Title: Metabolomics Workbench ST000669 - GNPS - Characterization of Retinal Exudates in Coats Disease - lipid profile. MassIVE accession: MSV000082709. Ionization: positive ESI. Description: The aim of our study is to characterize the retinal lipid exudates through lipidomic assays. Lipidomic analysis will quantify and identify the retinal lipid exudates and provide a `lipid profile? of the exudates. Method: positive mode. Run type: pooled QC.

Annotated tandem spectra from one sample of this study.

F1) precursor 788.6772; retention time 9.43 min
HIGH, > 30 %: 788.673 [C49H90NO6+ (precursor)]
MID, 5–30 %: 184.074,489.395 [C31H53O4+],491.409 [C31H55O4+],493.425 [C31H57O4+],599.504 [C39H67O4+],601.520 [C39H69O4+],771.651 [C49H87O6+ (loss of NH3)]
LOW, ≤ 5 %: 185.077,261.222 [C18H29O+],263.238 [C18H31O+],339.290,465.400,467.404,495.436,515.406 [C33H55O4+],517.428 [C33H57O4+],519.447,521.460,543.435,545.454 [C35H61O4+],547.466,549.490 [C35H65O4+],571.471 [C37H63O4+],573.488 [C37H65O4+],575.510,577.508,753.649
Call: [M+NH4]+ of TG 46:4, C49H86O6 (rule-based lipid annotation).

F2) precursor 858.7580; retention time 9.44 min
HIGH, > 30 %: 547.472 [C35H63O4+],549.486 [C35H65O4+]
MID, 5–30 %: 88.113 [C5H14N+],561.456,573.492,575.503 [C37H67O4+],599.503 [C39H67O4+],601.512,763.504,841.690
LOW, ≤ 5 %: 184.071,311.257,313.277,337.272,523.480,585.448,587.472,627.523,775.541,793.546,841.644
Call: Level 3: TG 51:4 | C54H96O6 | [M+NH4]+.

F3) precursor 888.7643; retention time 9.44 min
HIGH, > 30 %: 589.482 [C37H65O5+],615.497 [C39H67O5+],871.738 [C55H99O7+ (loss of NH3)],888.761 [C55H102NO7+ (precursor)]
MID, 5–30 %: 277.216 [C18H29O2+],575.501 [C37H67O4+],577.518 [C37H69O4+],591.497 [C37H67O5+],601.521 [C39H69O4+],853.737
LOW, ≤ 5 %: 551.502 [C35H67O4+],569.455,573.485,597.497,603.537 [C39H71O4+],617.508,787.600
Call: Ion C55H102NO7+, likely [M+NH4]+ of C55H98O7; structure open. Confidence 1.00.

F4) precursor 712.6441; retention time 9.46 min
HIGH, > 30 %: 439.378 [C27H51O4+],467.409 [C29H55O4+],495.440 [C31H59O4+],712.642 [C43H86NO6+ (precursor)]
MID, 5–30 %: 523.471 [C33H63O4+],551.502 [C35H67O4+]
LOW, ≤ 5 %: 183.173,411.346 [C25H47O4+]
Call: triacylglycerol; TG 40:0; C43H82O6; [M+NH4]+.

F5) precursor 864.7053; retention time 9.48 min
HIGH, > 30 %: 551.501 [C35H67O4+],565.480 [C35H65O5+],577.518 [C37H69O4+],591.497 [C37H67O5+]
MID, 5–30 %: 519.440 [C33H59O4+],543.441 [C35H59O4+],545.456 [C35H61O4+],549.488 [C35H65O4+],567.442 [C37H59O4+],569.457 [C37H61O4+],597.486 [C39H65O4+],619.534,829.724,847.692,847.735
LOW, ≤ 5 %: 279.232,337.277,563.465,571.469 [C37H63O4+],573.480,593.506,599.502,621.493,623.505,647.505
Call: Best ion formula, uncertain: C55H94NO6+.

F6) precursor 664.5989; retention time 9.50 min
HIGH, > 30 %: 369.352 [C27H45+],370.355
MID, 5–30 %: 277.217 [C18H29O2+],278.222,295.227,296.231,367.334 [C27H43+],608.400,629.529,646.636,647.542,647.583,647.670
LOW, ≤ 5 %: 123.116,135.115,147.118,161.133 [C12H17+],162.132,215.177,233.223,243.212,244.217,257.233,287.266,552.320,604.546
Call: cholesteryl ester; CE 18:3; C45H74O2; [M+NH4]+.

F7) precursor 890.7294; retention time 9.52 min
HIGH, > 30 %: 577.518 [C37H69O4+],591.498 [C37H67O5+],617.513 [C39H69O5+],873.750
MID, 5–30 %: 571.473 [C37H63O4+],575.502 [C37H67O4+],593.510 [C37H69O5+],595.472 [C39H63O4+],597.489 [C39H65O4+],603.534 [C39H71O4+],855.742
LOW, ≤ 5 %: 261.220,279.232,573.489,579.528,589.484,590.484,593.456,599.504 [C39H67O4+],616.505,619.530,887.930
Call: Best ion formula, uncertain: C57H96NO6+.

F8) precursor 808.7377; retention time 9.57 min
HIGH, > 30 %: 88.113 [C5H14N+],184.072 [C9H12O4+•],549.485 [C35H65O4+],577.519 [C37H69O4+],625.513,749.506
MID, 5–30 %: 146.982,521.456 [C33H61O4+],523.467,535.436,551.504 [C35H67O4+],579.527,603.555 [C36H75O6+],605.551 [C39H73O4+],791.657
LOW, ≤ 5 %: 59.063
Call: Level 4: C50H98NO6+.

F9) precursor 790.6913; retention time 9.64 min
HIGH, > 30 %: 493.424 [C31H57O4+],790.690 [C49H92NO6+ (precursor)]
MID, 5–30 %: 491.410 [C31H55O4+],495.440 [C31H59O4+],517.426 [C33H57O4+],519.441 [C33H59O4+],545.458 [C35H61O4+],547.470 [C35H63O4+],573.488 [C37H65O4+],575.502 [C37H67O4+],601.518 [C39H69O4+],773.664 [C49H89O6+ (loss of NH3)]
LOW, ≤ 5 %: 261.220 [C18H29O+],263.238,313.274,489.398,521.458 [C33H61O4+],549.489,577.517,603.536 [C39H71O4+],755.657 [C49H87O5+ (loss of H2O + NH3)],788.175
Call: Level 3: TG 46:3 | C49H88O6 | [M+NH4]+. Only the total of carbons and double bonds is known.

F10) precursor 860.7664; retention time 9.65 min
HIGH, > 30 %: 549.487 [C35H65O4+]
MID, 5–30 %: 88.113,573.492,575.503 [C37H67O4+],577.518 [C37H69O4+],601.521 [C39H69O4+],843.703
LOW, ≤ 5 %: 547.477,587.465,603.533,759.575
Call: Ion C54H102NO6+, likely [M+NH4]+ of C54H98O6; structure open. Likely class: Glycerolipids. Confidence 0.95.

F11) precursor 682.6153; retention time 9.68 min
HIGH, > 30 %: 369.351 [C27H45+]
MID, 5–30 %: 297.241 [C18H33O3+],665.587 [C45H77O3+ (loss of NH3)],682.616 [C45H80NO3+ (precursor)]
LOW, ≤ 5 %: 147.116,161.131,279.232,367.336,370.352,647.635,665.452
Call: Lipid CE 18:2;O (C45H76O3, [M+NH4]+); chains and positions are not fixed. Confidence 0.98.

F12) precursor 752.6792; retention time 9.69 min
HIGH, > 30 %: 752.673 [C46H90NO6+ (precursor)]
MID, 5–30 %: 453.392 [C28H53O4+],479.407 [C30H55O4+],493.425 [C31H57O4+],495.444,507.440 [C32H59O4+],535.469 [C34H63O4+],563.502 [C36H67O4+],577.513
LOW, ≤ 5 %: 88.112,439.382,451.373,465.393 [C29H53O4+],467.408 [C29H55O4+],481.425 [C30H57O4+],509.455 [C32H61O4+],521.462,523.461,537.458,537.490 [C34H65O4+],549.481,551.503 [C35H67O4+],565.516,591.534 [C38H71O4+],605.539,734.719,735.635,750.244
Call: Composition C46H90NO6+; not identified further. Confidence 1.00.
